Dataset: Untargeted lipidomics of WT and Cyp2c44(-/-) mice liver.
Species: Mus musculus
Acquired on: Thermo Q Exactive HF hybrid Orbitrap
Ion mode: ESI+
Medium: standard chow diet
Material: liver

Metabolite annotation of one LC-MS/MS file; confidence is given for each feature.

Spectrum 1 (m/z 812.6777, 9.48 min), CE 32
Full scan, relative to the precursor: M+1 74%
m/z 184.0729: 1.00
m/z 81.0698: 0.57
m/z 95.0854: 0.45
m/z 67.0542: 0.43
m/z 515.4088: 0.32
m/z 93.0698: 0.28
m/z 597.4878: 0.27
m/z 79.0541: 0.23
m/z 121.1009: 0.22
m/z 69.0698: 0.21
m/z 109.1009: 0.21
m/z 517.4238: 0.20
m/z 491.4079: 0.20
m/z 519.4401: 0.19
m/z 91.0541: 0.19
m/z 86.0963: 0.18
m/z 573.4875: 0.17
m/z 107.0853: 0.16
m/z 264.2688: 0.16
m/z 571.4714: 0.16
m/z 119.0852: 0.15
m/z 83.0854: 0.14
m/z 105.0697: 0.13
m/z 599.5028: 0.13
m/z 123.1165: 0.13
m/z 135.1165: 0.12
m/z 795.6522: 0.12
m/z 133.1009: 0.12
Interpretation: Precursor ion composition C51H90NO6+; no structure assigned.
Annotated peaks: m/z 67.0542 C5H7+ | m/z 69.0698 C5H9+ | m/z 79.0541 C6H7+ | m/z 81.0698 C6H9+ | m/z 83.0854 C6H11+ | m/z 86.0963 C5H12N+ | m/z 91.0541 C7H7+ | m/z 93.0698 C7H9+ | m/z 95.0854 C7H11+ | m/z 105.0697 C8H9+ | m/z 107.0853 C8H11+ | m/z 109.1009 C8H13+ | m/z 119.0852 C9H11+ | m/z 133.1009 C10H13+ | m/z 135.1165 C10H15+ | m/z 184.0729 C9H12O4+• | m/z 264.2688 C18H34N+ | m/z 491.4079 C31H55O4+ | m/z 515.4088 C33H55O4+ | m/z 517.4238 C33H57O4+ | m/z 519.4401 C33H59O4+ | m/z 571.4714 C37H63O4+ | m/z 573.4875 C37H65O4+ | m/z 597.4878 C39H65O4+ | m/z 599.5028 C39H67O4+ | m/z 795.6522 C51H87O6+ (NH3 lost)

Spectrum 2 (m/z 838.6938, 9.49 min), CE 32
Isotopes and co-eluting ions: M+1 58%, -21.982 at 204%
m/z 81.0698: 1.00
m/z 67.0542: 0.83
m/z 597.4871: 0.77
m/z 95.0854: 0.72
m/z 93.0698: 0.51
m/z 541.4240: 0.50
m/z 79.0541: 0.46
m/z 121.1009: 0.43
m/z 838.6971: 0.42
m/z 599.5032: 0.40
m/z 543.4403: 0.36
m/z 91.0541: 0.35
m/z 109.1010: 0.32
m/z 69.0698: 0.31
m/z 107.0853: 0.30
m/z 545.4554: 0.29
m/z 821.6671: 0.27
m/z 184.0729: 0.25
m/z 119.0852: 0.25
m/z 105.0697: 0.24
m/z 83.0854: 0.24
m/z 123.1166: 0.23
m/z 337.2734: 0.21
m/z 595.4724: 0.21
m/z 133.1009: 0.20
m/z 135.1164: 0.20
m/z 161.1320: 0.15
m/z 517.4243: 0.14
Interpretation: Ion formula probably C53H92NO6+.
Annotated peaks: m/z 67.0542 C5H7+ | m/z 69.0698 C5H9+ | m/z 79.0541 C6H7+ | m/z 81.0698 C6H9+ | m/z 83.0854 C6H11+ | m/z 91.0541 C7H7+ | m/z 93.0698 C7H9+ | m/z 95.0854 C7H11+ | m/z 105.0697 C8H9+ | m/z 107.0853 C8H11+ | m/z 109.1010 C8H13+ | m/z 119.0852 C9H11+ | m/z 133.1009 C10H13+ | m/z 135.1164 C10H15+ | m/z 161.1320 C12H17+ | m/z 184.0729 C9H12O4+• | m/z 337.2734 C21H37O3+ | m/z 517.4243 C33H57O4+ | m/z 541.4240 C35H57O4+ | m/z 543.4403 C35H59O4+ | m/z 545.4554 C35H61O4+ | m/z 595.4724 C39H63O4+ | m/z 597.4871 C39H65O4+ | m/z 599.5032 C39H67O4+ | m/z 821.6671 C53H89O6+ (NH3 lost) | m/z 838.6971 C53H92NO6+ (precursor)

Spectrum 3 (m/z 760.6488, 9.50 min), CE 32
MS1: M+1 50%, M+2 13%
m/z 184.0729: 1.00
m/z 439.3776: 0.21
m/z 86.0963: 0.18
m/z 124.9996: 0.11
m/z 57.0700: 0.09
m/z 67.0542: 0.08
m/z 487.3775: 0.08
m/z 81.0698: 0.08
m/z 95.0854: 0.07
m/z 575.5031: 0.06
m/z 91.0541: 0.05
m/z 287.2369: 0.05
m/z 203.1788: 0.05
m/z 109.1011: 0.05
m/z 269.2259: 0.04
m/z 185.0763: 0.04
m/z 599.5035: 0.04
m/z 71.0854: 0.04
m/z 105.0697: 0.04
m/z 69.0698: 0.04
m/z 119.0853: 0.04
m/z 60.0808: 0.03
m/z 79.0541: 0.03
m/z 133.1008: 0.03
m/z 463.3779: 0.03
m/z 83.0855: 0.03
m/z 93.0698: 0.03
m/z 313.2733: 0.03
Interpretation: Level 4: C47H86NO6+.
Annotated peaks: m/z 57.0700 C4H9+ | m/z 67.0542 C5H7+ | m/z 81.0698 C6H9+ | m/z 86.0963 C5H12N+ | m/z 91.0541 C7H7+ | m/z 95.0854 C7H11+ | m/z 109.1011 C8H13+ | m/z 184.0729 C9H12O4+• | m/z 203.1788 C15H23+ | m/z 269.2259 C20H29+ | m/z 287.2369 C20H31O+ | m/z 439.3776 C27H51O4+ | m/z 487.3775 C31H51O4+ | m/z 575.5031 C37H67O4+ | m/z 599.5035 C39H67O4+

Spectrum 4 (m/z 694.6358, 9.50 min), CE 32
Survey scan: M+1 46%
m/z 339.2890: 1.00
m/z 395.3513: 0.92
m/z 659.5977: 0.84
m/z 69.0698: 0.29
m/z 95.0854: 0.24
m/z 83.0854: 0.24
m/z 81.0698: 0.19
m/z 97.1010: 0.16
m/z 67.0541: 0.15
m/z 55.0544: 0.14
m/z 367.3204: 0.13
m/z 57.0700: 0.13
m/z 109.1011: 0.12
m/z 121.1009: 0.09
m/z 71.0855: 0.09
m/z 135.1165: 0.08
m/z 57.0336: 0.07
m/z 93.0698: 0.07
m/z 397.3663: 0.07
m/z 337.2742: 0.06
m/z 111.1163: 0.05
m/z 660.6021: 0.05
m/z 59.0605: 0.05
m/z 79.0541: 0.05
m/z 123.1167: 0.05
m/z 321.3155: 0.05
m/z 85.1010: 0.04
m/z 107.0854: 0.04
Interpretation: diacylglycerol; DG 18:1_22:1; C43H80O5; [M+NH4]+. Double-bond positions are not determined.
Annotated peaks: m/z 55.0544 C4H7+ | m/z 57.0336 C3H5O+ | m/z 57.0700 C4H9+ | m/z 67.0541 C5H7+ | m/z 69.0698 C5H9+ | m/z 71.0855 C5H11+ | m/z 79.0541 C6H7+ | m/z 81.0698 C6H9+ | m/z 83.0854 C6H11+ | m/z 85.1010 C6H13+ | m/z 93.0698 C7H9+ | m/z 95.0854 C7H11+ | m/z 97.1010 C7H13+ | m/z 107.0854 C8H11+ | m/z 109.1011 C8H13+ | m/z 111.1163 C8H15+ | m/z 135.1165 C10H15+ | m/z 321.3155 C22H41O+ | m/z 337.2742 C21H37O3+ | m/z 339.2890 C21H39O3+ | m/z 367.3204 C23H43O3+ | m/z 395.3513 C25H47O3+ | m/z 397.3663 C25H49O3+ | m/z 659.5977 C43H79O4+ (H2O + NH3 lost)

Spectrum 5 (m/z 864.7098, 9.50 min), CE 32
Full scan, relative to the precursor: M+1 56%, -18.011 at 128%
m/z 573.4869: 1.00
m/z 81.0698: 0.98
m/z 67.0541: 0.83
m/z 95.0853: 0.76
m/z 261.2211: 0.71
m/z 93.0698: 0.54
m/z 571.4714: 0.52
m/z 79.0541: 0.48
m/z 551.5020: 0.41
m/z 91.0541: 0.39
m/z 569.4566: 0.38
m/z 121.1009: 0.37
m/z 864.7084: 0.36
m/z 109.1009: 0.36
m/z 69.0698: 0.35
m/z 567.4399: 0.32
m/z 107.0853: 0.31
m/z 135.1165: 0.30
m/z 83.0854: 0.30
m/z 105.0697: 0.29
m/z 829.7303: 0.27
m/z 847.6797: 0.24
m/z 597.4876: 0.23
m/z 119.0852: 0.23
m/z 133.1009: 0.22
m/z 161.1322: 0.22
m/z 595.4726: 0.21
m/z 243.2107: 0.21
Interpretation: triacylglycerol; TG 52:8; C55H90O6; [M+NH4]+.
Annotated peaks: m/z 67.0541 C5H7+ | m/z 69.0698 C5H9+ | m/z 79.0541 C6H7+ | m/z 81.0698 C6H9+ | m/z 83.0854 C6H11+ | m/z 91.0541 C7H7+ | m/z 93.0698 C7H9+ | m/z 95.0853 C7H11+ | m/z 105.0697 C8H9+ | m/z 107.0853 C8H11+ | m/z 109.1009 C8H13+ | m/z 119.0852 C9H11+ | m/z 133.1009 C10H13+ | m/z 135.1165 C10H15+ | m/z 161.1322 C12H17+ | m/z 243.2107 C18H27+ | m/z 261.2211 C18H29O+ | m/z 551.5020 C35H67O4+ | m/z 567.4399 C37H59O4+ | m/z 569.4566 C37H61O4+ | m/z 571.4714 C37H63O4+ | m/z 573.4869 C37H65O4+ | m/z 595.4726 C39H63O4+ | m/z 597.4876 C39H65O4+ | m/z 847.6797 C55H91O6+ (NH3 lost) | m/z 864.7084 C55H94NO6+ (precursor)

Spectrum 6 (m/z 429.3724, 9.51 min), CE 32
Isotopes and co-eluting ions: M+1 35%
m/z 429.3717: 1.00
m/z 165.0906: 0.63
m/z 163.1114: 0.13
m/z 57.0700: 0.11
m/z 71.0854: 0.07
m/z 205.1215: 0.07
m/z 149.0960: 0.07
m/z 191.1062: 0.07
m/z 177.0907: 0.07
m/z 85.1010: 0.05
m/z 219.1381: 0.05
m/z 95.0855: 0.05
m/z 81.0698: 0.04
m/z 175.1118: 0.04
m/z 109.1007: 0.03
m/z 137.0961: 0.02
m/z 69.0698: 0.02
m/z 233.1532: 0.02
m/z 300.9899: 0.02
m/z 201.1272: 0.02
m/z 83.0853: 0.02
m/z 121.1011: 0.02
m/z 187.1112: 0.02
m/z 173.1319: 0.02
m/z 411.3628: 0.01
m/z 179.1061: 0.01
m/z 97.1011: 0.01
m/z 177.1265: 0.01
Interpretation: The ion is C29H49O2+. Class: Prenol lipids.
Annotated peaks: m/z 57.0700 C4H9+ | m/z 71.0854 C5H11+ | m/z 81.0698 C6H9+ | m/z 85.1010 C6H13+ | m/z 95.0855 C7H11+ | m/z 109.1007 C8H13+ | m/z 149.0960 C10H13O+ | m/z 163.1114 C11H15O+ | m/z 165.0906 C10H13O2+ | m/z 175.1118 C12H15O+ | m/z 177.0907 C11H13O2+ | m/z 191.1062 C12H15O2+ | m/z 205.1215 C13H17O2+ | m/z 219.1381 C14H19O2+ | m/z 429.3717 C29H49O2+ (precursor)

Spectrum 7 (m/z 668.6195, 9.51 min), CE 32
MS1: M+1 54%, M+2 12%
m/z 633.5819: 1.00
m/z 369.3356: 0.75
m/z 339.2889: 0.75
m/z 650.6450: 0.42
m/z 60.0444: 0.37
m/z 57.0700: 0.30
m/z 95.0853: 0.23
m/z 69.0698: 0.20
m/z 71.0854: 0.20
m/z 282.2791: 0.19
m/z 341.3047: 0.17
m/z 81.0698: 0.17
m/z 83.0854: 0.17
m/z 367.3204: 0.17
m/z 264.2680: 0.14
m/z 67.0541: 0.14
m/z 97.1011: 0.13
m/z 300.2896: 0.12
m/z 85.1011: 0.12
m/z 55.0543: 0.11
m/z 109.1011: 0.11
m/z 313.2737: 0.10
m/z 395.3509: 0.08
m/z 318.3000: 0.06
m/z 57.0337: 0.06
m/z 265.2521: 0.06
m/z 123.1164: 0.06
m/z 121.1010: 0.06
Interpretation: The ion is C41H82NO5+. Class: Glycerolipids.
Annotated peaks: m/z 55.0543 C4H7+ | m/z 57.0337 C3H5O+ | m/z 57.0700 C4H9+ | m/z 67.0541 C5H7+ | m/z 69.0698 C5H9+ | m/z 71.0854 C5H11+ | m/z 81.0698 C6H9+ | m/z 83.0854 C6H11+ | m/z 85.1011 C6H13+ | m/z 95.0853 C7H11+ | m/z 97.1011 C7H13+ | m/z 109.1011 C8H13+ | m/z 264.2680 C18H34N+ | m/z 265.2521 C18H33O+ | m/z 282.2791 C18H36NO+ | m/z 300.2896 C18H38NO2+ | m/z 313.2737 C19H37O3+ | m/z 318.3000 C18H40NO3+ | m/z 339.2889 C21H39O3+ | m/z 341.3047 C21H41O3+ | m/z 367.3204 C23H43O3+ | m/z 369.3356 C23H45O3+ | m/z 395.3509 C25H47O3+ | m/z 633.5819 C41H77O4+ (H2O + NH3 lost)

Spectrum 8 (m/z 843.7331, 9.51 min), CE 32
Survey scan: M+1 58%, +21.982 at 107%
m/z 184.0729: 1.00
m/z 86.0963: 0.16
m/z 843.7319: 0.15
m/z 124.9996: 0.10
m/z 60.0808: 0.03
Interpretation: Fragments are those of a sphingomyelin. Mass fits SM 44:1;O2, C49H99N2O6P, as [M+H]+. Sum composition; the individual chains are not resolved.
Annotated peaks: m/z 86.0963 C5H12N+ | m/z 124.9996 C2H6O4P+ | m/z 184.0729 C5H15NO4P+ | m/z 843.7319 C49H100N2O6P+ (precursor)
